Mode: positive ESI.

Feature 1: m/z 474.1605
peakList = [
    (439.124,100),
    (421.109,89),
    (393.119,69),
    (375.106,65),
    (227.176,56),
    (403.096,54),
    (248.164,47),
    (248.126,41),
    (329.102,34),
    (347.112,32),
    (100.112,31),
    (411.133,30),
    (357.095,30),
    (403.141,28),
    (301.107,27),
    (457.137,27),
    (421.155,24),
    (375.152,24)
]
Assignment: The ion is C20H28NO12+. RT = 166 s.
Peak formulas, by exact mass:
  m/z 248.164 C15H22NO2+
  m/z 301.107 C17H17O5+
  m/z 329.102 C18H17O6+
  m/z 347.112 C18H19O7+
  m/z 375.152 C16H25NO9+•
  m/z 393.119 C19H21O9+ (loss of CH7NO3)
  m/z 439.124 C20H23O11+ (loss of H2O + NH3)

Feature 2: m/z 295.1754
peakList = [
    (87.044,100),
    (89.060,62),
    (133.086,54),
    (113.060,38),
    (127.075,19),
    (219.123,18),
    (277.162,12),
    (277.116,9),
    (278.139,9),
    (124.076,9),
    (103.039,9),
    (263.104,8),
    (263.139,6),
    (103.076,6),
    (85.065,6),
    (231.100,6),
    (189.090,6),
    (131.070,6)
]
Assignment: C13H27O7+; most likely C13H26O7 as [M+H]+. No structure assigned. RT = 231 s.
Peak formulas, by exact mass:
  m/z 85.065 C5H9O+
  m/z 87.044 C4H7O2+
  m/z 89.060 C4H9O2+
  m/z 103.039 C4H7O3+
  m/z 103.076 C5H11O2+
  m/z 113.060 C6H9O2+
  m/z 127.075 C7H11O2+
  m/z 131.070 C6H11O3+
  m/z 133.086 C6H13O3+
  m/z 219.123 C10H19O5+ (loss of C3H8O2)

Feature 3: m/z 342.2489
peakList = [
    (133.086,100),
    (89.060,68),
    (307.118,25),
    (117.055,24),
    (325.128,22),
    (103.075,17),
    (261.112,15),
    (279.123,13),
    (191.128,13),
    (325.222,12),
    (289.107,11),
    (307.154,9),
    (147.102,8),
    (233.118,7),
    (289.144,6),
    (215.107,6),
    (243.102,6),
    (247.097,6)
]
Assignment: C15H36NO7+; most likely C15H32O7 as [M+NH4]+. No structure assigned. RT = 267 s.
Peak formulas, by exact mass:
  m/z 89.060 C4H9O2+
  m/z 103.075 C5H11O2+
  m/z 117.055 C5H9O3+
  m/z 133.086 C6H13O3+
  m/z 147.102 C7H15O3+
  m/z 325.222 C15H33O7+ (loss of NH3)

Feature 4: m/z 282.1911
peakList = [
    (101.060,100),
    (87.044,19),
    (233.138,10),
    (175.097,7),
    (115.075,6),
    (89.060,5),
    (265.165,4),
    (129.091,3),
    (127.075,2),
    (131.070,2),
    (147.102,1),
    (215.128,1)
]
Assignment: C12H28NO6+; most likely C12H24O6 as [M+NH4]+. No structure assigned. RT = 273 s.
Peak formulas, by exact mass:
  m/z 87.044 C4H7O2+
  m/z 89.060 C4H9O2+
  m/z 101.060 C5H9O2+
  m/z 115.075 C6H11O2+
  m/z 233.138 C11H21O5+ (loss of CH7NO)

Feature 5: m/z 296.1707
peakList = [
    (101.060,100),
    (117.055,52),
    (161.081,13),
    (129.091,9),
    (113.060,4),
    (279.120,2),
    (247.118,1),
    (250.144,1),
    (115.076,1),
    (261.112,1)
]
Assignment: The ion is C12H26NO7+. RT = 314 s.
Peak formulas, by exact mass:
  m/z 101.060 C5H9O2+
  m/z 113.060 C6H9O2+
  m/z 117.055 C5H9O3+
  m/z 129.091 C7H13O2+
  m/z 161.081 C7H13O4+

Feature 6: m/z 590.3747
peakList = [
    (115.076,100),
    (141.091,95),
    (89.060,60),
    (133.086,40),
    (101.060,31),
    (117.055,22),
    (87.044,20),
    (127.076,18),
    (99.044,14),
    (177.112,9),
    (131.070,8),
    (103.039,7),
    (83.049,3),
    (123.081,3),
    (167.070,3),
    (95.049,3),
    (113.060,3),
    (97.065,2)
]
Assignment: C26H56NO13+; most likely C26H52O13 as [M+NH4]+. No structure assigned. RT = 354 s.
Peak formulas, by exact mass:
  m/z 87.044 C4H7O2+
  m/z 89.060 C4H9O2+
  m/z 99.044 C5H7O2+
  m/z 101.060 C5H9O2+
  m/z 103.039 C4H7O3+
  m/z 115.076 C6H11O2+
  m/z 117.055 C5H9O3+
  m/z 127.076 C7H11O2+
  m/z 131.070 C6H11O3+
  m/z 133.086 C6H13O3+
  m/z 141.091 C8H13O2+
  m/z 177.112 C8H17O4+

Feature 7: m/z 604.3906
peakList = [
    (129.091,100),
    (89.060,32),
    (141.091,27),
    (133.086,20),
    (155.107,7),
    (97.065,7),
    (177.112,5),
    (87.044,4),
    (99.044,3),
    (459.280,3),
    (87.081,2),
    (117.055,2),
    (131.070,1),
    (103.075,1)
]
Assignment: C27H58NO13+; most likely C27H54O13 as [M+NH4]+. No structure assigned. RT = 392 s.
Peak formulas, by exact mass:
  m/z 89.060 C4H9O2+
  m/z 97.065 C6H9O+
  m/z 129.091 C7H13O2+
  m/z 133.086 C6H13O3+
  m/z 141.091 C8H13O2+
  m/z 155.107 C9H15O2+
  m/z 177.112 C8H17O4+
Chance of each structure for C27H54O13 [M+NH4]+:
  CCC(C)C(=O)OCCOCCOCCOCCOCCOCCOCCOCCOCCOCCOCCO, p=0.23
  CC(C)CC(=O)OCCOCCOCCOCCOCCOCCOCCOCCOCCOCCOCCO (in silico), p=0.06
  CCCCC(=O)OCCOCCOCCOCCOCCOCCOCCOCCOCCOCCOCCO (in silico), p=0.05
  other, p=0.66

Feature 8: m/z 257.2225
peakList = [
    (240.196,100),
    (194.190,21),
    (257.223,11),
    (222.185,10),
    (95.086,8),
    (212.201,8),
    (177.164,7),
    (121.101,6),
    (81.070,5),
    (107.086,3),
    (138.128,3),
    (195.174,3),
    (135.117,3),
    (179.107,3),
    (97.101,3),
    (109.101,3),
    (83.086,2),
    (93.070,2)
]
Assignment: C14H29N2O2+; most likely C14H28N2O2 as [M+H]+. No structure assigned. Likely class: Fatty Acyls. RT = 406 s.
Peak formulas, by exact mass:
  m/z 81.070 C6H9+
  m/z 95.086 C7H11+
  m/z 121.101 C9H13+
  m/z 177.164 C13H21+ (loss of CH8N2O2)
  m/z 194.190 C13H24N+ (loss of CH5NO2)
  m/z 212.201 C13H26NO+ (loss of CH3NO)
  m/z 222.185 C14H24NO+ (loss of H2O + NH3)
  m/z 240.196 C14H26NO2+ (loss of NH3)
  m/z 257.223 C14H29N2O2+ precursor
Chance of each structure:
  tetradecanediamide, NC(=O)CCCCCCCCCCCCC(N)=O as [M+H]+, p=0.44
  13-cyanotridecanoic acid, N#CCCCCCCCCCCCCC(=O)O as [M+NH4]+, p=0.07
  other, p=0.49

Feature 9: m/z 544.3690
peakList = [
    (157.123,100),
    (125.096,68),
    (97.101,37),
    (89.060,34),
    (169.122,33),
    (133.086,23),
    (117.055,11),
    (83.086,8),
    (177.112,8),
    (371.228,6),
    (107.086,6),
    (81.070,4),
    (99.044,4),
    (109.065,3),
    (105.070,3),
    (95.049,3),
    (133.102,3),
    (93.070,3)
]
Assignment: C25H54NO11+; most likely C25H50O11 as [M+NH4]+. No structure assigned. Likely class: Fatty Acyls. RT = 473 s.
Peak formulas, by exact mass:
  m/z 83.086 C6H11+
  m/z 89.060 C4H9O2+
  m/z 97.101 C7H13+
  m/z 107.086 C8H11+
  m/z 117.055 C5H9O3+
  m/z 125.096 C8H13O+
  m/z 133.086 C6H13O3+
  m/z 157.123 C9H17O2+
  m/z 169.122 C10H17O2+
  m/z 177.112 C8H17O4+
  m/z 371.228 C16H35O9+

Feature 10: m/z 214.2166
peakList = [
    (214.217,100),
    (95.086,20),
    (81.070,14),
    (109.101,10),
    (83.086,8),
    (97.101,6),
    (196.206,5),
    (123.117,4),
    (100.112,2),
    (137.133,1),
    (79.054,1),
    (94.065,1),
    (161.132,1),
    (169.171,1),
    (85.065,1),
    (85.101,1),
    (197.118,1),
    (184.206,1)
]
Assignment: C13H28NO+; most likely C13H27NO as [M+H]+. No structure assigned. RT = 491 s.
Peak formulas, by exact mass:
  m/z 79.054 C6H7+
  m/z 81.070 C6H9+
  m/z 83.086 C6H11+
  m/z 85.065 C5H9O+
  m/z 95.086 C7H11+
  m/z 97.101 C7H13+
  m/z 100.112 C6H14N+
  m/z 109.101 C8H13+
  m/z 137.133 C10H17+ (loss of C3H11NO)
  m/z 196.206 C13H26N+ (loss of H2O)
  m/z 214.217 C13H28NO+ precursor
Chance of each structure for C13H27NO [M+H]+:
  2-aminotridec-4-en-1-ol, CCCCCCCCC=CCC(N)CO, p=0.23
  13-aminotridecan-2-one, CC(=O)CCCCCCCCCCCN, p=0.13
  11-(oxiran-2-yl)undecan-1-amine, NCCCCCCCCCCCC1CO1, p=0.08
  other, p=0.56

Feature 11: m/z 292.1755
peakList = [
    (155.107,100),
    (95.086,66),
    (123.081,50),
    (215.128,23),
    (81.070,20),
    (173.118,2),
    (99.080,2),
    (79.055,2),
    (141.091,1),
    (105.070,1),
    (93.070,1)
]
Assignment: The ion is C13H26NO6+. RT = 552 s.
Peak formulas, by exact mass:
  m/z 81.070 C6H9+
  m/z 95.086 C7H11+
  m/z 123.081 C8H11O+
  m/z 155.107 C9H15O2+
  m/z 215.128 C11H19O4+ (loss of C2H7NO2)

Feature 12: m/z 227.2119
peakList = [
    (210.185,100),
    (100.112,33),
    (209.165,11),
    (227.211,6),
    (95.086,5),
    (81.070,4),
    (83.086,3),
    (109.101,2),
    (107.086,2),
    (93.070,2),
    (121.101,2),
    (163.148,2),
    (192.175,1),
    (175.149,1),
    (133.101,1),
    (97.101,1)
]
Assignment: C13H27N2O+; most likely C13H26N2O as [M+H]+. No structure assigned. RT = 553 s.
Peak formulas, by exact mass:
  m/z 95.086 C7H11+
  m/z 100.112 C6H14N+
  m/z 210.185 C13H24NO+ (loss of NH3)
  m/z 227.211 C13H27N2O+ precursor

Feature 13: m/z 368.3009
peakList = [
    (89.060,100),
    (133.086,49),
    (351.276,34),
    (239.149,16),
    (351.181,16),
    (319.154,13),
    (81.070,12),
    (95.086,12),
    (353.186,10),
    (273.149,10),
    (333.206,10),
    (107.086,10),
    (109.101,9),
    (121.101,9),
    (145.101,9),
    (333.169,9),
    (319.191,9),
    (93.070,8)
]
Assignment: C18H42NO6+; most likely C18H38O6 as [M+NH4]+. No structure assigned. RT = 568 s.
Peak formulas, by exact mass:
  m/z 81.070 C6H9+
  m/z 89.060 C4H9O2+
  m/z 93.070 C7H9+
  m/z 95.086 C7H11+
  m/z 107.086 C8H11+
  m/z 109.101 C8H13+
  m/z 121.101 C9H13+
  m/z 133.086 C6H13O3+
  m/z 145.101 C11H13+
  m/z 239.149 C10H23O6+
Chance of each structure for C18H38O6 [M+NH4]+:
  3,6,9,12,15-Pentaoxatricosan-1-ol, CCCCCCCCOCCOCCOCCOCCOCCO, p=0.16
  other, p=0.84

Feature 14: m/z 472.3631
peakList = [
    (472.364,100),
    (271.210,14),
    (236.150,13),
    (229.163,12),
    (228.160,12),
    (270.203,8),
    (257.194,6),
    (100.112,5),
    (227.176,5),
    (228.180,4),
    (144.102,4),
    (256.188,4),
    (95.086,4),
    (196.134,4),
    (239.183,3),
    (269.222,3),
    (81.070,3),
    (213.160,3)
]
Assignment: Lipid: LDGTS 16:1 (C26H49NO6, [M+H]+). RT = 577 s.
Peak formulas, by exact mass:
  m/z 81.070 C6H9+
  m/z 95.086 C7H11+
  m/z 100.112 C6H14N+
  m/z 144.102 C7H14NO2+
  m/z 196.134 C11H18NO2+
  m/z 228.160 C12H22NO3+
  m/z 236.150 C10H22NO5+
  m/z 472.364 C26H50NO6+ precursor

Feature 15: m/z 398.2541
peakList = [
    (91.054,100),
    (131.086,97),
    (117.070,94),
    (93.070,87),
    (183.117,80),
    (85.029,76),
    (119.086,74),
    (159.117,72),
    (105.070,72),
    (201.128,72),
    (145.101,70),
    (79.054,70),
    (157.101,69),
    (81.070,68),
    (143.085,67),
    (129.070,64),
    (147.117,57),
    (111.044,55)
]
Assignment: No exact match. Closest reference: 7-hydroxy-1,4a-dimethyl-9-oxo-7-propan-2-yl-2,3,4,4b,5,6,10,10a-octahydrophenanthrene-1-carboxylic acid, CC(C)C1(O)C=C2C(=O)CC3C(C)(C(=O)O)CCCC3(C)C2CC1 ([M+NH4]+ 352.2482), shifted by +46.0055 (+CH2O2). (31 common, 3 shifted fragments) Formula C21H32O6, [M+NH4]+. The formula is firmer than the structure. RT = 580 s.
Peak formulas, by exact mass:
  m/z 79.054 C6H7+
  m/z 81.070 C6H9+
  m/z 91.054 C7H7+
  m/z 93.070 C7H9+
  m/z 105.070 C8H9+
  m/z 111.044 C6H7O2+
  m/z 117.070 C9H9+
  m/z 119.086 C9H11+
  m/z 129.070 C10H9+
  m/z 131.086 C10H11+
  m/z 143.085 C11H11+
  m/z 145.101 C11H13+
  m/z 147.117 C11H15+
  m/z 157.101 C12H13+
  m/z 159.117 C12H15+
  m/z 183.117 C14H15+

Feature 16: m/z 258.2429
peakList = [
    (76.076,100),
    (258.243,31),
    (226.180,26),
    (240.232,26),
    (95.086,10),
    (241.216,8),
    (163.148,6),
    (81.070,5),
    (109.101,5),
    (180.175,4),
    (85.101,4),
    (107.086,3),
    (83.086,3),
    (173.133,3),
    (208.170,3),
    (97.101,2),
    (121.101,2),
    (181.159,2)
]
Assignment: C15H32NO2+; most likely C15H31NO2 as [M+H]+. No structure assigned. Likely class: Fatty Acyls. RT = 592 s.
Peak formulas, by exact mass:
  m/z 76.076 C3H10NO+
  m/z 81.070 C6H9+
  m/z 95.086 C7H11+
  m/z 109.101 C8H13+
  m/z 163.148 C12H19+ (loss of C3H13NO2)
  m/z 180.175 C12H22N+ (loss of C3H10O2)
  m/z 240.232 C15H30NO+ (loss of H2O)
  m/z 241.216 C15H29O2+ (loss of NH3)
  m/z 258.243 C15H32NO2+ precursor

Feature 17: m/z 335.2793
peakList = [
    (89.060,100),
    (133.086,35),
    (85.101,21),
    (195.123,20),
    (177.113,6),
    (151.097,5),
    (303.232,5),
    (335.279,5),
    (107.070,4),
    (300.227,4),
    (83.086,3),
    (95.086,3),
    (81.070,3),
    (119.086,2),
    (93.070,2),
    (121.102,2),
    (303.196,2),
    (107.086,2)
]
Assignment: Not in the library, but it fragments like Tetraethyleneglycol monobutyl ether (CCCCOCCOCCOCCOCCO) offset by +84.0939 = +C6H12. 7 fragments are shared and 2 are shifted. Likely C18H38O5, observed as [M+H]+. The formula is firmer than the structure. RT = 613 s.
Peak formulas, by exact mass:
  m/z 83.086 C6H11+
  m/z 107.070 C4H11O3+
  m/z 151.097 C6H15O4+
  m/z 195.123 C8H19O5+
  m/z 335.279 C18H39O5+ precursor

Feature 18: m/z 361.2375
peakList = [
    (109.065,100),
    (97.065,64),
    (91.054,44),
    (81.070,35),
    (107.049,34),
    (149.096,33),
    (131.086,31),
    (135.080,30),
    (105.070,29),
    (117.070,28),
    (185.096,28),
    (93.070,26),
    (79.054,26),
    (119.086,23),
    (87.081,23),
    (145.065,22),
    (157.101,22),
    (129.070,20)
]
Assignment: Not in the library, but it fragments like 4-Androsten-11beta-ol-3,17-dione (CC12CC(O)C3C(CCC4=CC(=O)CCC43C)C1CCC2=O) offset by +58.0419 = +C3H6O. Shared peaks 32, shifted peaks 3. Formula C22H32O4, [M+H]+. Treat the relationship as a lead only. RT = 629 s.
Peak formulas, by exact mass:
  m/z 79.054 C6H7+
  m/z 81.070 C6H9+
  m/z 91.054 C7H7+
  m/z 93.070 C7H9+
  m/z 97.065 C6H9O+
  m/z 105.070 C8H9+
  m/z 107.049 C7H7O+
  m/z 109.065 C7H9O+
  m/z 117.070 C9H9+
  m/z 119.086 C9H11+
  m/z 129.070 C10H9+
  m/z 131.086 C10H11+
  m/z 135.080 C9H11O+
  m/z 149.096 C10H13O+
  m/z 157.101 C12H13+

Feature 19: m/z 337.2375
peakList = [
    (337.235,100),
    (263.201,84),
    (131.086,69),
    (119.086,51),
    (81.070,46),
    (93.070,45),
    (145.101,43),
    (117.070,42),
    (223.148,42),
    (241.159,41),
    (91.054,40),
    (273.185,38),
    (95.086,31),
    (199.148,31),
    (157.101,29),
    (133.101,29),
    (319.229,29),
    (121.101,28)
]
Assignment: No confident match or formula. RT = 635 s

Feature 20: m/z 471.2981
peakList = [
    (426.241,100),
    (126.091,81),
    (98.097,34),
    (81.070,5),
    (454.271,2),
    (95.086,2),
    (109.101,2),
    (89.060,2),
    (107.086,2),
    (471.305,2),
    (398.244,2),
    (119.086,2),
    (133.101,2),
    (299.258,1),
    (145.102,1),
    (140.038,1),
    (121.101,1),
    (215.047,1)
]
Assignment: Level 4: C23H39FN4O5 | [M+H]+. RT = 638 s.
Peak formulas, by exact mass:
  m/z 81.070 C6H9+
  m/z 98.097 C6H12N+
  m/z 126.091 C7H12NO+
  m/z 426.241 C21H33FN3O5+ (loss of C2H7N)

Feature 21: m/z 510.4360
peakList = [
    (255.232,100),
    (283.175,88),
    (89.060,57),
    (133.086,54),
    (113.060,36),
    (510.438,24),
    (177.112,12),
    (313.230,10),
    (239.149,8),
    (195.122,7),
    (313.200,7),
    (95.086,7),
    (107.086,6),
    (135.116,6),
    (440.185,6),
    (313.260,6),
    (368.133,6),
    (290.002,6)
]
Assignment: C27H60NO7+; most likely C27H56O7 as [M+NH4]+. No structure assigned. RT = 656 s.
Peak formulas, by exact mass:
  m/z 95.086 C7H11+
  m/z 107.086 C8H11+
  m/z 113.060 C6H9O2+
  m/z 135.116 C10H15+
  m/z 195.122 C8H19O5+
  m/z 239.149 C10H23O6+
  m/z 255.232 C16H31O2+
  m/z 283.175 C12H27O7+
  m/z 510.438 C27H60NO7+ precursor
Chance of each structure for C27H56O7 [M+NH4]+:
  CCCCCCCCCCCCCCCOCCOCCOCCOCCOCCOCCO, p=0.46
  other, p=0.54

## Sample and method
Source given for the study: Ocean Environmental Samples
MS platform: Q Exactive
Method: Q Exactive
Data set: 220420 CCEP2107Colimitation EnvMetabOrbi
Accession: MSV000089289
